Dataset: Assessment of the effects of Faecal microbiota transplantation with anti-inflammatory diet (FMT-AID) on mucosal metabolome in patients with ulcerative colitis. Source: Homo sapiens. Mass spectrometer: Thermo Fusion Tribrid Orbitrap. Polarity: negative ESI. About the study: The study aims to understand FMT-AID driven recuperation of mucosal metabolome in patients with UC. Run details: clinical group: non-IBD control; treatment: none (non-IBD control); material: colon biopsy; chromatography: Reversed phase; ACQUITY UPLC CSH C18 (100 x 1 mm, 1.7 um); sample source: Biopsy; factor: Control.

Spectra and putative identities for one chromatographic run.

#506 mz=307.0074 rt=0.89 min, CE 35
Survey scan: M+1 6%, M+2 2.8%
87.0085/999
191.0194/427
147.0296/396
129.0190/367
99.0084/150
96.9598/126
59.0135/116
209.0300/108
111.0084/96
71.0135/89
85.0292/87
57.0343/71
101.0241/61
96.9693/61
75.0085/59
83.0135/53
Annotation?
The ion is C6H12O12P-. Another ion of the same compound would help confirm this.
Peak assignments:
  57.0343 = C3H5O-
  59.0135 = C2H3O2-
  71.0135 = C3H3O2-
  75.0085 = C2H3O3-
  83.0135 = C4H3O2-
  85.0292 = C4H5O2-
  87.0085 = C3H3O3-
  96.9693 = H2O4P-
  99.0084 = C4H3O3-
  101.0241 = C4H5O3-
  111.0084 = C5H3O3-
  129.0190 = C5H5O4-
  147.0296 = C5H7O5-
  209.0300 = C6H9O8- (loss of H3PO4)

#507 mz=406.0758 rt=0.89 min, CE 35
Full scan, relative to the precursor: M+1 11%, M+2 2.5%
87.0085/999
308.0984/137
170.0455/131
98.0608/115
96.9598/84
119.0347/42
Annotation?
Ion C11H21NO13P-; neutral C11H22NO13P, RDBE 2; structure open.
Peak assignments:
  87.0085 = C3H3O3-
  98.0608 = C5H8NO-
  119.0347 = C4H7O4-
  170.0455 = C7H8NO4-
  308.0984 = C11H18NO9- (loss of H3PO4)

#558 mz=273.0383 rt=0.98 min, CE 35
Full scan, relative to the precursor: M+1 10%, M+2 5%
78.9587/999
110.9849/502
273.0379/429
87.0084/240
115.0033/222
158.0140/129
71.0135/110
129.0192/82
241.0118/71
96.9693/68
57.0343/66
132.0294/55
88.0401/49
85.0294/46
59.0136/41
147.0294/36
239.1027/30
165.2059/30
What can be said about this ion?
Ion C7H14O9P-, likely [M-H]- of C7H15O9P; structure open.
Possible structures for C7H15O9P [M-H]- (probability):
  COP(=O)(O)OC1C(O)C(O)C(O)C(O)C1O 41%
  COP(=O)(O)OCC1OC(O)C(O)C(O)C1O 12%
  COP(=O)(O)OC1OC(CO)C(O)C(O)C1O 7%
  COC1OC(COP(=O)(O)O)C(O)C(O)C1O 4%
  other 36%
Peak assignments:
  57.0343 = C3H5O-
  59.0136 = C2H3O2-
  71.0135 = C3H3O2-
  78.9587 = O3P-
  85.0294 = C4H5O2-
  87.0084 = C3H3O3-
  96.9693 = H2O4P-
  110.9849 = CH4O4P-
  115.0033 = C4H3O4-
  129.0192 = C5H5O4-
  158.0140 = C6H7O3P-•
  241.0118 = C6H10O8P- (loss of CH4O)
  273.0379 = precursor

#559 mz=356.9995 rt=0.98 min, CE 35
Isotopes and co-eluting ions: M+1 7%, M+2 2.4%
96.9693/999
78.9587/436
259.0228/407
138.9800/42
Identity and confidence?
The ion is C6H15O13P2-.
Peak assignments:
  78.9587 = O3P-
  96.9693 = H2O4P-
  138.9800 = C2H4O5P-
  259.0228 = C6H12O9P- (loss of H3PO4)

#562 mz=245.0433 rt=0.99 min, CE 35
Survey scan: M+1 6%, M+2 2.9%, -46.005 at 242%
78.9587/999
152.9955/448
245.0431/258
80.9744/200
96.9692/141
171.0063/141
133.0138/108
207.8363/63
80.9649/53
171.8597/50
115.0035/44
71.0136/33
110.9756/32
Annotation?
The ion is C6H14O8P-.
Peak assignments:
  78.9587 = O3P-
  80.9744 = H2O3P-
  96.9692 = H2O4P-
  115.0035 = C4H3O4-
  133.0138 = C4H5O5-
  152.9955 = C3H6O5P- (loss of C3H8O3)
  171.0063 = C3H8O6P- (loss of C3H6O2)
  245.0431 = precursor

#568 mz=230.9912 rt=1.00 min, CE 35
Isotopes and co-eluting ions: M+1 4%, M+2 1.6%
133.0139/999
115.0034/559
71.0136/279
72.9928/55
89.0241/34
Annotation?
Ion C4H8O9P-, likely [M-H]- of C4H9O9P; structure open.
Peak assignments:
  71.0136 = C3H3O2-
  72.9928 = C2HO3-
  115.0034 = C4H3O4-
  133.0139 = C4H5O5- (loss of H3PO4)

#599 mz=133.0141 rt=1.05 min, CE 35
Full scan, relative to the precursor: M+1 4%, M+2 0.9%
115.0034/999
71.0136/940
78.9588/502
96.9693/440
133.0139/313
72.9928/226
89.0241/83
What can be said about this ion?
The ion is C4H5O5-.
Peak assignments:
  71.0136 = C3H3O2- (loss of CH2O3)
  72.9928 = C2HO3- (loss of C2H4O2)
  89.0241 = C3H5O3- (loss of CO2)
  115.0034 = C4H3O4- (loss of H2O)
  133.0139 = precursor

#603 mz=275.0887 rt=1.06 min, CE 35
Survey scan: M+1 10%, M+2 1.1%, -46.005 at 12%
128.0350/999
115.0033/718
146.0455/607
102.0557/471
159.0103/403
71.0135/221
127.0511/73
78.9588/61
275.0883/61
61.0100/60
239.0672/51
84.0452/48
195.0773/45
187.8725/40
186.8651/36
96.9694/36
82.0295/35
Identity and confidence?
The ion is C10H15N2O7-. Likely class: Carboxylic acids and derivatives.
Peak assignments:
  71.0135 = C3H3O2-
  84.0452 = C4H6NO-
  102.0557 = C4H8NO2-
  115.0033 = C4H3O4-
  127.0511 = C5H7N2O2-
  128.0350 = C5H6NO3-
  146.0455 = C5H8NO4-
  195.0773 = C9H11N2O3- (loss of CH4O4)
  239.0672 = C10H11N2O5- (loss of 2 H2O)
  275.0883 = precursor

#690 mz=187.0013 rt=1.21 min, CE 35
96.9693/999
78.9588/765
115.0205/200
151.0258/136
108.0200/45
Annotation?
Ion C3H8O7P-, likely [M-H]- of C3H9O7P; structure open. Likely class: Organic phosphoric acids and derivatives.
Possible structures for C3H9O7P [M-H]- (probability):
  [(2R)-2,3,3-trihydroxypropyl] dihydrogen phosphate, O=P(O)(O)OCC(O)C(O)O 32%
  1,2,3-trihydroxypropyl dihydrogen phosphate, O=P(O)(O)OC(O)C(O)CO 11%
  2,2,3-trihydroxypropyl dihydrogen phosphate, O=P(O)(O)OCC(O)(O)CO 6%
  CC(O)C(O)(O)OP(=O)(O)O (in silico) 3%
  other 48%
Peak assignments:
  78.9588 = O3P-
  96.9693 = H2O4P- (loss of C3H6O3)

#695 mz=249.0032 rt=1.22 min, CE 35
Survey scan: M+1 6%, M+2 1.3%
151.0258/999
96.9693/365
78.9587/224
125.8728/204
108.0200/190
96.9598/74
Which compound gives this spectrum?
C5H6N4O6P- fits the precursor and fragments; [M-H]- of C5H7N4O6P. Structure not assigned.
Peak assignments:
  78.9587 = O3P-
  96.9693 = H2O4P-
  108.0200 = C4H2N3O-
  151.0258 = C5H3N4O2- (loss of H3PO4)

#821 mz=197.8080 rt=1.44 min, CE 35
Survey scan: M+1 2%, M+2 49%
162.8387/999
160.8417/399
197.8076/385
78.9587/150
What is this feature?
No confident match or formula.

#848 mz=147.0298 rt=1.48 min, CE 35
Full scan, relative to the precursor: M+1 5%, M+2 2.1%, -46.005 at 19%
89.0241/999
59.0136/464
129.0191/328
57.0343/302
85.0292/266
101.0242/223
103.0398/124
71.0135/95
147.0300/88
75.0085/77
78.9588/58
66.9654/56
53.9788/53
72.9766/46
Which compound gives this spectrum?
The ion is C5H7O5-.
Peak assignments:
  57.0343 = C3H5O- (loss of C2H2O4)
  59.0136 = C2H3O2- (loss of C3H4O3)
  71.0135 = C3H3O2- (loss of C2H4O3)
  75.0085 = C2H3O3- (loss of C3H4O2)
  85.0292 = C4H5O2- (loss of CH2O3)
  89.0241 = C3H5O3- (loss of C2H2O2)
  101.0242 = C4H5O3- (loss of CH2O2)
  103.0398 = C4H7O3- (loss of CO2)
  129.0191 = C5H5O4- (loss of H2O)
  147.0300 = precursor

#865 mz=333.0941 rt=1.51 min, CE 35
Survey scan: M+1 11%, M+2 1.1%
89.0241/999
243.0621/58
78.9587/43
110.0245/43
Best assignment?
Tentative composition C12H17N2O9-.
Peak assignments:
  89.0241 = C3H5O3-
  110.0245 = C5H4NO2-
  243.0621 = C9H11N2O6- (loss of C3H6O3)

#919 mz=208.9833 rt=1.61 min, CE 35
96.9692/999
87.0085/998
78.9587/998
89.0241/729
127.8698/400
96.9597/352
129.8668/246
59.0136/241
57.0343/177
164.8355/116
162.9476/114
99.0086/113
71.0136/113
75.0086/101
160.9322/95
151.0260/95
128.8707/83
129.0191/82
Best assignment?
Ion C3H7NaO7P-, likely [M+Na-2H]- of C3H9O7P; structure open. Another ion of the same compound would help confirm this.
Peak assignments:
  57.0343 = C3H5O-
  59.0136 = C2H3O2-
  71.0136 = C3H3O2-
  75.0086 = C2H3O3-
  78.9587 = O3P-
  87.0085 = C3H3O3-
  89.0241 = C3H5O3-
  96.9692 = H2O4P-

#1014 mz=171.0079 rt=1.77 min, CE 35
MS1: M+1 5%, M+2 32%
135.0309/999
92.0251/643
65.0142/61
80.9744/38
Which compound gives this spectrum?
The ion is C5H4ClN4O-.
Possible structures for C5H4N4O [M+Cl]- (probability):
  Hypoxanthine, Oc1ncnc2nc[nH]c12 30%
  other 70%
Peak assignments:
  65.0142 = C3HN2-
  92.0251 = C4H2N3- (loss of CH2ClNO)
  135.0309 = C5H3N4O- (loss of HCl)

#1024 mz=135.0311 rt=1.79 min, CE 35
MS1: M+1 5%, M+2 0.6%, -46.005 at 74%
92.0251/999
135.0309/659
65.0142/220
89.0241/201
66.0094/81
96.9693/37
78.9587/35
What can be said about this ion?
C5H4N4O, seen as [M-H]-. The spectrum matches Hypoxanthine, O=c1nc[nH]c2nc[nH]c12 (MSI level 2). Belongs to Organoheterocyclic compounds / Imidazopyrimidines. Possibly an in-source product of 1014.
Peak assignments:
  65.0142 = C3HN2- (loss of C2H2N2O)
  92.0251 = C4H2N3- (loss of HNCO)
  135.0309 = precursor

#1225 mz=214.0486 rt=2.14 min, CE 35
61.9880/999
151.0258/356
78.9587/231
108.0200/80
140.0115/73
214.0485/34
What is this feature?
The ion is C5H13NO6P-. Likely class: Glycerophospholipids.
Peak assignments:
  78.9587 = O3P-
  140.0115 = C2H7NO4P- (loss of C3H6O2)
  214.0485 = precursor

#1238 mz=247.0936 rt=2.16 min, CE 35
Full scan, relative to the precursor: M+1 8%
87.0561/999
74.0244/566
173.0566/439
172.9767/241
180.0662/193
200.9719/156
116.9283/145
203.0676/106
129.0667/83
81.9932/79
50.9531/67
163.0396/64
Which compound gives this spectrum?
The ion is C9H15N2O6-. Likely class: Carboxylic acids and derivatives.
Peak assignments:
  74.0244 = C2H4NO2-
  81.9932 = C3NO2-
  87.0561 = C3H7N2O-
  129.0667 = C5H9N2O2-
  173.0566 = C6H9N2O4- (loss of C3H6O2)
  203.0676 = C7H11N2O5- (loss of C2H4O)

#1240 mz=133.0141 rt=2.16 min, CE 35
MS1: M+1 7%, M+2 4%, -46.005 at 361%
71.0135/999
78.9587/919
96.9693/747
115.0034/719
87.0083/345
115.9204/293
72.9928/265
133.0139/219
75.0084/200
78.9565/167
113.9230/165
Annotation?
The ion is C4H5O5-.
Peak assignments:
  71.0135 = C3H3O2- (loss of CH2O3)
  72.9928 = C2HO3- (loss of C2H4O2)
  75.0084 = C2H3O3- (loss of C2H2O2)
  87.0083 = C3H3O3- (loss of CH2O2)
  115.0034 = C4H3O4- (loss of H2O)
  133.0139 = precursor

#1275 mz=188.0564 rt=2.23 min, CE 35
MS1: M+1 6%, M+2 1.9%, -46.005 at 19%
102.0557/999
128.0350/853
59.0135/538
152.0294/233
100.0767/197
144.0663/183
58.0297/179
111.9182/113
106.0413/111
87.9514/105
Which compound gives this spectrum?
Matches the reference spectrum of N-acetyl-dl-glutamic acid. Formula C7H11NO5, ion [M-H]-, structure CC(=O)NC(CCC(=O)O)C(=O)O. Stereochemistry is not determined. (Organic acids and derivatives > Carboxylic acids and derivatives).
Peak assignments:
  58.0297 = C2H4NO-
  59.0135 = C2H3O2- acetate or sugar cross-ring ion
  100.0767 = C5H10NO- (loss of C2O4)
  102.0557 = C4H8NO2- (loss of C3H2O3)
  128.0350 = C5H6NO3- (loss of C2H4O2)
  144.0663 = C6H10NO3- (loss of CO2)

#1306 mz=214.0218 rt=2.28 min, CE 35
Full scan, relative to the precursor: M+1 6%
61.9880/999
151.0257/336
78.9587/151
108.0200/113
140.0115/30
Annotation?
Tentative composition C5H4N5O5-.
Peak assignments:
  108.0200 = C4H2N3O-

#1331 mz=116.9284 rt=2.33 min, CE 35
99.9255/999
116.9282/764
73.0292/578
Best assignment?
No confident match or formula.

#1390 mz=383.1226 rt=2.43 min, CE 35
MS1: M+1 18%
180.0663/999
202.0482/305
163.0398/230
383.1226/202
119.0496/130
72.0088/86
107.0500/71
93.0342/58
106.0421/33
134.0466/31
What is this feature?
Putatively Tyrosine (C9H11NO3, [2M+Na-2H]-): c1cc(CC(N)C(=O)O)ccc1O. Belongs to Carboxylic acids and derivatives.
Peak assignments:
  72.0088 = C2H2NO2-
  93.0342 = C6H5O-
  119.0496 = C8H7O-
  163.0398 = C9H7O3-
  180.0663 = C9H10NO3-
  202.0482 = C9H9NNaO3-
  383.1226 = precursor

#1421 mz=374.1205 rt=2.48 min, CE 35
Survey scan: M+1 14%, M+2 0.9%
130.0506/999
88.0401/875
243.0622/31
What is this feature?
C14H20N3O9- fits the precursor and fragments; [M-H]- of C14H21N3O9. Structure not assigned.
Peak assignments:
  88.0401 = C3H6NO2-
  130.0506 = C5H8NO3-

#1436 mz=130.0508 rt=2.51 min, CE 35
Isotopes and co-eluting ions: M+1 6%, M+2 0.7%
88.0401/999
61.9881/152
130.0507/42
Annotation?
The ion is C5H8NO3-. Likely class: Carboxylic acids and derivatives.
Peak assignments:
  88.0401 = C3H6NO2- (loss of C2H2O)
  130.0507 = precursor

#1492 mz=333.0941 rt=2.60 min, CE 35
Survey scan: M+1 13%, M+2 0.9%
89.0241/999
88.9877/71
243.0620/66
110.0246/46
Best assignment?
Ion C12H17N2O9-, likely [M-H]- of C12H18N2O9; structure open.
Peak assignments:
  88.9877 = C2HO4-
  89.0241 = C3H5O3-
  110.0246 = C5H4NO2-
  243.0620 = C9H11N2O6- (loss of C3H6O3)

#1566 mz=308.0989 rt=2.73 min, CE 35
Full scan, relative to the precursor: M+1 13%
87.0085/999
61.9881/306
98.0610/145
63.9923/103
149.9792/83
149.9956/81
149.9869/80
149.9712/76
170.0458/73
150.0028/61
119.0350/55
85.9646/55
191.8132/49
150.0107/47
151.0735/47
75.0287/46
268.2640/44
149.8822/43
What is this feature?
The ion is C11H18NO9-. Likely class: Organooxygen compounds.
Peak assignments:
  87.0085 = C3H3O3-
  98.0610 = C5H8NO-
  119.0350 = C4H7O4-
  170.0458 = C7H8NO4-

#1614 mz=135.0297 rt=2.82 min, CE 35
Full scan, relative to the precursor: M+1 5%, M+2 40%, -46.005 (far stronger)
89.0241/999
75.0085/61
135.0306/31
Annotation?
The ion is C4H7O5-.
Peak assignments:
  75.0085 = C2H3O3- (loss of C2H4O2)
  89.0241 = C3H5O3- (loss of CH2O2)
  135.0306 = precursor

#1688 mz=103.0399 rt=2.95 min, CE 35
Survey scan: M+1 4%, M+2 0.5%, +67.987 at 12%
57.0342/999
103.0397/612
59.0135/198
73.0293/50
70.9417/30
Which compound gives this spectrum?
The ion is C4H7O3-.
Peak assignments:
  57.0342 = C3H5O- (loss of CH2O2)
  59.0135 = C2H3O2- (loss of C2H4O)
  73.0293 = C3H5O2- (loss of CH2O)
  103.0397 = precursor
